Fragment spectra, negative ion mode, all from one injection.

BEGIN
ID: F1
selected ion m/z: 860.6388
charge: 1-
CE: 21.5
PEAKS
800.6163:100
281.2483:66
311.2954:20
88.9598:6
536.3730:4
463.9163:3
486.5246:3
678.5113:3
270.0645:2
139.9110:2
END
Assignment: Lipid: PC 18:1_20:0 (C46H90NO8P, [M+HCOO]-). It comes off at 19.0 min.
Assigned peaks: 281.2483 C18H33O2- | 311.2954 C20H39O2- | 800.6163 C45H87NO8P-

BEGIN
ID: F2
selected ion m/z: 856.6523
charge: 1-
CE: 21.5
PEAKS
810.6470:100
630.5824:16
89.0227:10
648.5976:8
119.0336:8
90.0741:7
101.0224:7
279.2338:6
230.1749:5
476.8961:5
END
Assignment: Composition C48H90NO11-; not identified further. Estimated probability 0.99. It comes off at 18.6 min.
Assigned peaks: 230.1749 C12H24NO3- | 630.5824 C41H76NO3- | 810.6470 C47H88NO9-

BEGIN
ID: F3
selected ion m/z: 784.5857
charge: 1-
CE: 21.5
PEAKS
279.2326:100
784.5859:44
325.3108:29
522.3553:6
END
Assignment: [M-H]- of PE 18:2_21:0, C44H84NO8P (rule-based lipid annotation). It comes off at 19.2 min.
Assigned peaks: 279.2326 C18H31O2- | 325.3108 C21H41O2- | 522.3553 C26H53NO7P- | 784.5859 C44H83NO8P- precursor

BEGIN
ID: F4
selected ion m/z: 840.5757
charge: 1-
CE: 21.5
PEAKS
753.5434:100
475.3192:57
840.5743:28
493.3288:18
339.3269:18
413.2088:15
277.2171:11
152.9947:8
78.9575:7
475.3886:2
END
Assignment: Likely formula C46H84NO10P ([M-H]-, ion C46H83NO10P-). Likely class: Glycerophospholipids. Estimated probability 0.99. It comes off at 17.2 min.
Assigned peaks: 152.9947 C3H6O5P- | 277.2171 C18H29O2- | 339.3269 C22H43O2- | 413.2088 C21H34O6P- | 475.3192 C25H48O6P- | 493.3288 C25H50O7P- | 753.5434 C43H78O8P- | 840.5743 C46H83NO10P- precursor

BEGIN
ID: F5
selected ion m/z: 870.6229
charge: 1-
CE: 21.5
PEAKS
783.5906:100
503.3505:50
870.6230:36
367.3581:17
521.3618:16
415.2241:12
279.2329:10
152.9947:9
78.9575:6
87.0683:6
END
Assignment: Likely formula C48H90NO10P ([M-H]-, ion C48H89NO10P-). Likely class: Glycerophospholipids. Estimated probability 0.99. It comes off at 20.8 min.
Assigned peaks: 152.9947 C3H6O5P- | 279.2329 C18H31O2- | 367.3581 C24H47O2- | 415.2241 C21H36O6P- | 503.3505 C27H52O6P- | 521.3618 C27H54O7P- | 783.5906 C45H84O8P- | 870.6230 C48H89NO10P- precursor

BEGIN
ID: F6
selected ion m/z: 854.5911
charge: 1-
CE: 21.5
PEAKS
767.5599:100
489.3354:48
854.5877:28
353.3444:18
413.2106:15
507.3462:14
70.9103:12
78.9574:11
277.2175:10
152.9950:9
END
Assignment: Likely formula C47H86NO10P ([M-H]-, ion C47H85NO10P-). Likely class: Glycerophospholipids. Estimated probability 0.99. It comes off at 18.4 min.
Assigned peaks: 152.9950 C3H6O5P- | 277.2175 C18H29O2- | 413.2106 C28H29O3- | 489.3354 C26H50O6P- | 507.3462 C26H52O7P- | 767.5599 C44H80O8P- | 854.5877 C47H85NO10P- precursor

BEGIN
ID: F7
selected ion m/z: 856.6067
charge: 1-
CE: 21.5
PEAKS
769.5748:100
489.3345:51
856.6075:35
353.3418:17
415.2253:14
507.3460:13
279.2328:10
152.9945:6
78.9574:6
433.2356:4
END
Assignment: Composition C47H87NO10P-; not identified further. Likely class: Glycerophospholipids. Estimated probability 0.99. It comes off at 19.7 min.
Assigned peaks: 279.2328 C18H31O2- | 353.3418 C23H45O2- | 415.2253 C21H36O6P- | 433.2356 C21H38O7P- | 489.3345 C26H50O6P- | 507.3460 C26H52O7P- | 769.5748 C44H82O8P- | 856.6075 C47H87NO10P- precursor

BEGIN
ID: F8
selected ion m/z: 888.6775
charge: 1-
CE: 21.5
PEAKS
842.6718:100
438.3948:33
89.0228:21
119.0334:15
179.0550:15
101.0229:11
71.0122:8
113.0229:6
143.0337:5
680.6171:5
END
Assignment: Composition C49H94NO12-; not identified further. Likely class: Sphingolipids. Estimated probability 0.99. It comes off at 19.3 min.
Assigned peaks: 179.0550 C6H11O6- | 438.3948 C27H52NO3- | 680.6171 C42H82NO5- | 842.6718 C48H92NO10-

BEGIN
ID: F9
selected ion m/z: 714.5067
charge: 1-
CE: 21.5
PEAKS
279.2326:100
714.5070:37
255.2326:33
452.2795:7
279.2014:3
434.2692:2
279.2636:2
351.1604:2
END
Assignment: Likely formula C39H74NO8P ([M-H]-, ion C39H73NO8P-). Likely class: Glycerophospholipids. Estimated probability 0.97. It comes off at 17.0 min.
Assigned peaks: 255.2326 C16H31O2- | 279.2326 C18H31O2- | 714.5070 C39H73NO8P- precursor

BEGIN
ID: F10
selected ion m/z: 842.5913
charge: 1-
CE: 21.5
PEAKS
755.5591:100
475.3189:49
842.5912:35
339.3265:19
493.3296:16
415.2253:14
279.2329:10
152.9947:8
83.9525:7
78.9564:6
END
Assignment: Likely formula C46H86NO10P ([M-H]-, ion C46H85NO10P-). Likely class: Glycerophospholipids. Estimated probability 1.00. It comes off at 18.5 min.
Assigned peaks: 152.9947 C3H6O5P- | 279.2329 C18H31O2- | 339.3265 C22H43O2- | 415.2253 C21H36O6P- | 475.3189 C25H48O6P- | 493.3296 C25H50O7P- | 755.5591 C43H80O8P- | 842.5912 C46H85NO10P- precursor

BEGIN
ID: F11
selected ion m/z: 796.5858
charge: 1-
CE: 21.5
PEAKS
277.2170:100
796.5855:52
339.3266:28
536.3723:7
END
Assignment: [M-H]- of PE 18:3_22:0, C45H84NO8P (rule-based lipid annotation). It comes off at 18.9 min.
Assigned peaks: 277.2170 C18H29O2- | 339.3266 C22H43O2- | 536.3723 C27H55NO7P- | 796.5855 C45H83NO8P- precursor

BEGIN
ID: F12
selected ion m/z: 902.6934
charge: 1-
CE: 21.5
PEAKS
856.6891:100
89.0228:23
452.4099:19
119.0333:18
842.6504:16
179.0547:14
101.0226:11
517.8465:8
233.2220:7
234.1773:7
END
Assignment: Composition C50H96NO12-; not identified further. Estimated probability 0.99. It comes off at 20.5 min.
Assigned peaks: 452.4099 C28H54NO3- | 856.6891 C49H94NO10-

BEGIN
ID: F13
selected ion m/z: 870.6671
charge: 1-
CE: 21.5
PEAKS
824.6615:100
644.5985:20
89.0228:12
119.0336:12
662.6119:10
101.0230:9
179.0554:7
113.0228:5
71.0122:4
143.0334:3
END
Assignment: Composition C49H92NO11-; not identified further. Likely class: Sphingolipids. Estimated probability 1.00. It comes off at 20.3 min.
Assigned peaks: 179.0554 C6H11O6- | 644.5985 C42H78NO3- | 824.6615 C48H90NO9-

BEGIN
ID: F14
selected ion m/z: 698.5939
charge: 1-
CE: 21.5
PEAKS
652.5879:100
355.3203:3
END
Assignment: Composition C41H80NO7-; not identified further. Likely class: Sphingolipids. Estimated probability 1.00. It comes off at 18.4 min.
Assigned peaks: 652.5879 C40H78NO5-

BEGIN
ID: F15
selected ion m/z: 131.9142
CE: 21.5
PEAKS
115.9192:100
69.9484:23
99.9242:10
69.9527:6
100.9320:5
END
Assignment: No annotation. It comes off at 17.5 min.

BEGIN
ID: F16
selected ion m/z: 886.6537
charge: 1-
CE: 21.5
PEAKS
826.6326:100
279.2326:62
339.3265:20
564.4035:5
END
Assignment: Level 3: PC 18:2_22:0 | C48H92NO8P | [M+HCOO]-. It comes off at 19.8 min.
Assigned peaks: 279.2326 C18H31O2- | 339.3265 C22H43O2- | 564.4035 C29H59NO7P- | 826.6326 C47H89NO8P-

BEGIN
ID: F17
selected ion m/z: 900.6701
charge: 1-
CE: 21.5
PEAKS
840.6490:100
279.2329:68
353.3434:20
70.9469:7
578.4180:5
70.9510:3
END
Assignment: [M+HCOO]- of PC 18:2_23:0, C49H94NO8P (rule-based lipid annotation). Chain lengths come from the fragments; sn-positions and double-bond positions are open. It comes off at 20.9 min.
Assigned peaks: 279.2329 C18H31O2- | 578.4180 C30H61NO7P- | 840.6490 C48H91NO8P-

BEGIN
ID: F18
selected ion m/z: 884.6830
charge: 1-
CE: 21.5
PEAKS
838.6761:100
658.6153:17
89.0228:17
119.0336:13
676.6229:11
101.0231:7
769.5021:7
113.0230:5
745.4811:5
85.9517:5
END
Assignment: Composition C50H94NO11-; not identified further. Likely class: Sphingolipids. Estimated probability 0.97. It comes off at 20.8 min.
Assigned peaks: 658.6153 C43H80NO3- | 676.6229 C43H82NO4- | 838.6761 C49H92NO9-

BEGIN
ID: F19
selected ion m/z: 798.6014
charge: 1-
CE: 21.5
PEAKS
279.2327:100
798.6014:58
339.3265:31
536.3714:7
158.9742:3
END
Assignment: phosphatidylethanolamine; PE 18:2_22:0; C45H86NO8P; [M-H]-. It comes off at 20.3 min.
Assigned peaks: 279.2327 C18H31O2- | 339.3265 C22H43O2- | 536.3714 C27H55NO7P- | 798.6014 C45H85NO8P- precursor

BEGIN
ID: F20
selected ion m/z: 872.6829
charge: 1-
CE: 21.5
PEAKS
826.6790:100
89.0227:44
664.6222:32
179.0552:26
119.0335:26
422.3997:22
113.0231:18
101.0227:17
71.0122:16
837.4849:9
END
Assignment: Composition C49H94NO11-; not identified further. Estimated probability 0.98. It comes off at 19.8 min.
Assigned peaks: 179.0552 C6H11O6- | 422.3997 C27H52NO2- | 664.6222 C42H82NO4- | 826.6790 C48H92NO9-

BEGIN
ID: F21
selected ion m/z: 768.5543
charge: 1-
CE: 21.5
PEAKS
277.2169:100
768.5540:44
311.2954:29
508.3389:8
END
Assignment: Lipid: PE 18:3_20:0 (C43H80NO8P, [M-H]-). It comes off at 16.6 min.
Assigned peaks: 277.2169 C18H29O2- | 311.2954 C20H39O2- | 508.3389 C25H51NO7P- | 768.5540 C43H79NO8P- precursor

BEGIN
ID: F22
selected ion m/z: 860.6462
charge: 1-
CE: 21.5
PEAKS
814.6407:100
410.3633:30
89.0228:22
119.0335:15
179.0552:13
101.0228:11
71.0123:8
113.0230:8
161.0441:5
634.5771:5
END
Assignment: Composition C47H90NO12-; not identified further. Likely class: Sphingolipids. Estimated probability 0.99. It comes off at 16.9 min.
Assigned peaks: 179.0552 C6H11O6- | 410.3633 C25H48NO3- | 634.5771 C40H76NO4- | 814.6407 C46H88NO10-

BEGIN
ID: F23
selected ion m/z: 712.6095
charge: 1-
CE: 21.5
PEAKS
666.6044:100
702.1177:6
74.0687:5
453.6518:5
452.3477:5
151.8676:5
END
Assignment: Composition C42H82NO7-; not identified further. Likely class: Sphingolipids. Estimated probability 0.91. It comes off at 19.0 min.
Assigned peaks: 666.6044 C41H80NO5-

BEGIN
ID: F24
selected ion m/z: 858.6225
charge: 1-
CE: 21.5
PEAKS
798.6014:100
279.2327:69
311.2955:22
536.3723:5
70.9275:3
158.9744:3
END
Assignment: phosphatidylcholine; PC 18:2_20:0; C46H88NO8P; [M+HCOO]-. It comes off at 17.5 min.
Assigned peaks: 279.2327 C18H31O2- | 311.2955 C20H39O2- | 536.3723 C27H55NO7P- | 798.6014 C45H85NO8P-

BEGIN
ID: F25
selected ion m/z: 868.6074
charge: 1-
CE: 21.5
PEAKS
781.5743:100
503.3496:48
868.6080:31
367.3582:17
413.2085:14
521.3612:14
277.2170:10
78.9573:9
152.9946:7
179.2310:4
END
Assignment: Likely formula C48H88NO10P ([M-H]-, ion C48H87NO10P-). Estimated probability 1.00. It comes off at 19.5 min.
Assigned peaks: 277.2170 C18H29O2- | 367.3582 C24H47O2- | 413.2085 C21H34O6P- | 503.3496 C27H52O6P- | 521.3612 C27H54O7P- | 781.5743 C45H82O8P- | 868.6080 C48H87NO10P- precursor

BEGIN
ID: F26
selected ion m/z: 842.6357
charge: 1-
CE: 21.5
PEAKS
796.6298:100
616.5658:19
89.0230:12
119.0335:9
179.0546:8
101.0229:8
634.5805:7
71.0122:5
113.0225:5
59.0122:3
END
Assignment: Composition C47H88NO11-; not identified further. Likely class: Sphingolipids. Estimated probability 1.00. It comes off at 17.9 min.
Assigned peaks: 616.5658 C40H74NO3- | 796.6298 C46H86NO9-

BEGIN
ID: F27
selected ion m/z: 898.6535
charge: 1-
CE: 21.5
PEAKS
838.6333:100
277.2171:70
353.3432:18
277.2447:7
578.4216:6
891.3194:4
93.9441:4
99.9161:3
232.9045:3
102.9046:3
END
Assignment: Head-group and chain ions give phosphatidylcholine: PC 18:3_23:0, C49H92NO8P, [M+HCOO]-. Double-bond positions are not determined. It comes off at 19.5 min.
Assigned peaks: 277.2171 C18H29O2- | 838.6333 C48H89NO8P-

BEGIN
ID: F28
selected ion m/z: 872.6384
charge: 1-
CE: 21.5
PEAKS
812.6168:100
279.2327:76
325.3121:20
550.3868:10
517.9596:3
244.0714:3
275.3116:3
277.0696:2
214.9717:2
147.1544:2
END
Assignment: Lipid: PC 18:2_21:0 (C47H90NO8P, [M+HCOO]-). It comes off at 18.7 min.
Assigned peaks: 279.2327 C18H31O2- | 550.3868 C28H57NO7P- | 812.6168 C46H87NO8P-

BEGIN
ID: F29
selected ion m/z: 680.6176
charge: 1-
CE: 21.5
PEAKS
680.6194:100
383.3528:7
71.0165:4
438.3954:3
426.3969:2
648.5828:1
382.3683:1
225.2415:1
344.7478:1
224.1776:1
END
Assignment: Likely formula C42H83NO5 ([M-H]-, ion C42H82NO5-). Likely class: Sphingolipids. Estimated probability 0.91. It comes off at 20.7 min.
Assigned peaks: 382.3683 C24H48NO2- | 383.3528 C24H47O3- | 438.3954 C27H52NO3- | 680.6194 C42H82NO5- precursor

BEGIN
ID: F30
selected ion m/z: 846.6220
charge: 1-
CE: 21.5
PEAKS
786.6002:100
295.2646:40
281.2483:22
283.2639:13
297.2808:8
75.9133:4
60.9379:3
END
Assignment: PC 37:1, C45H88NO8P, [M+HCOO]-; phosphatidylcholine by its class-specific fragments. It comes off at 17.6 min.
Assigned peaks: 281.2483 C18H33O2- | 283.2639 C18H35O2- | 295.2646 C19H35O2- | 786.6002 C44H85NO8P-

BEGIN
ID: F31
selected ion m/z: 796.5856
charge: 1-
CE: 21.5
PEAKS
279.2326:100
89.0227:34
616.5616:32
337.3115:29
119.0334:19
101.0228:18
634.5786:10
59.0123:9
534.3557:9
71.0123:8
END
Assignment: Likely formula C45H84NO8P ([M-H]-, ion C45H83NO8P-). Likely class: Glycerophospholipids. Estimated probability 0.97. It comes off at 17.9 min.
Assigned peaks: 279.2326 C18H31O2- | 337.3115 C22H41O2- | 534.3557 C27H53NO7P- | 634.5786 C40H76NO4-

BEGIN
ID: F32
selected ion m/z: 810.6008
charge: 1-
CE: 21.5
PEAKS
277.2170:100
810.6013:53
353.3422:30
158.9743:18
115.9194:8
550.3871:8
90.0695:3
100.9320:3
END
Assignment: phosphatidylethanolamine; PE 18:3_23:0; C46H86NO8P; [M-H]-. It comes off at 20.1 min.
Assigned peaks: 277.2170 C18H29O2- | 353.3422 C23H45O2- | 550.3871 C28H57NO7P- | 810.6013 C46H85NO8P- precursor

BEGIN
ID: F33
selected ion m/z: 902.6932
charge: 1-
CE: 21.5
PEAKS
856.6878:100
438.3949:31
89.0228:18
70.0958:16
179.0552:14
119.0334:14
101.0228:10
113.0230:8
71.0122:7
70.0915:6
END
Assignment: Composition C50H96NO12-; not identified further. Likely class: Sphingolipids. Estimated probability 0.99. It comes off at 20.0 min.
Assigned peaks: 179.0552 C6H11O6- | 438.3949 C27H52NO3- | 856.6878 C49H94NO10-

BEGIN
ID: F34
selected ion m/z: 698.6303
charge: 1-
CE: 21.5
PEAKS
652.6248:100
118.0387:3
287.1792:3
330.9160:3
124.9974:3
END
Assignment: Composition C42H84NO6-; not identified further. Estimated probability 0.98. It comes off at 21.0 min.
Assigned peaks: 652.6248 C41H82NO4-

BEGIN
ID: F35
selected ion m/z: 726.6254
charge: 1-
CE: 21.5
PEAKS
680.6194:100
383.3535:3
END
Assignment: Composition C43H84NO7-; not identified further. Likely class: Sphingolipids. Estimated probability 1.00. It comes off at 20.7 min.
Assigned peaks: 680.6194 C42H82NO5-

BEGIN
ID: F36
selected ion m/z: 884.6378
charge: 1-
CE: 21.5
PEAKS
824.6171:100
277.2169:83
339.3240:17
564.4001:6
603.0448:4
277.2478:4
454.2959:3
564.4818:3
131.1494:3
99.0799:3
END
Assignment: Likely formula C48H90NO8P ([M+HCOO]-, ion C49H91NO10P-). Likely class: Glycerophospholipids. Estimated probability 0.98. It comes off at 18.4 min.
Assigned peaks: 277.2169 C18H29O2- | 824.6171 C47H87NO8P-

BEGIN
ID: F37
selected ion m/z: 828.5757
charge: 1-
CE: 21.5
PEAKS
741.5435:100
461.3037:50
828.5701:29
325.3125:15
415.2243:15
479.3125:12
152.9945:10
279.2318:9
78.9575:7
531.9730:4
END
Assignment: Composition C45H83NO10P-; not identified further. Likely class: Glycerophospholipids. Estimated probability 0.99. It comes off at 17.4 min.
Assigned peaks: 279.2318 C18H31O2- | 415.2243 C21H36O6P- | 461.3037 C24H46O6P- | 479.3125 C24H48O7P- | 741.5435 C42H78O8P- | 828.5701 C45H83NO10P- precursor

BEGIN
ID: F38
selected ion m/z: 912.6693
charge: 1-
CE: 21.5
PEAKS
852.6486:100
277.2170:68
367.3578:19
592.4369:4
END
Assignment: Likely formula C50H94NO8P ([M+HCOO]-, ion C51H95NO10P-). Estimated probability 1.00. It comes off at 20.5 min.
Assigned peaks: 277.2170 C18H29O2- | 367.3578 C24H47O2- | 852.6486 C49H91NO8P-

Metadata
Source: Solanum lycopersicum
MS platform: Thermo Q Exactive Plus Orbitrap
Preparation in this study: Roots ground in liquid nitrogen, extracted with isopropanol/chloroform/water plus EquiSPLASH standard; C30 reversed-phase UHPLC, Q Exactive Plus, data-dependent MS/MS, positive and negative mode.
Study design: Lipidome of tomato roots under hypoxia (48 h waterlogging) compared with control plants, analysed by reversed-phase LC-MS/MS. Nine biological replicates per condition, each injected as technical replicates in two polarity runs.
Material: roots
Strain: Moneymaker
Treatment: hypoxia (48 h waterlogging)
Extract: isopropanol/chloroform/methanol lipid extraction
Method: C30 reversed phase, negative mode
Project: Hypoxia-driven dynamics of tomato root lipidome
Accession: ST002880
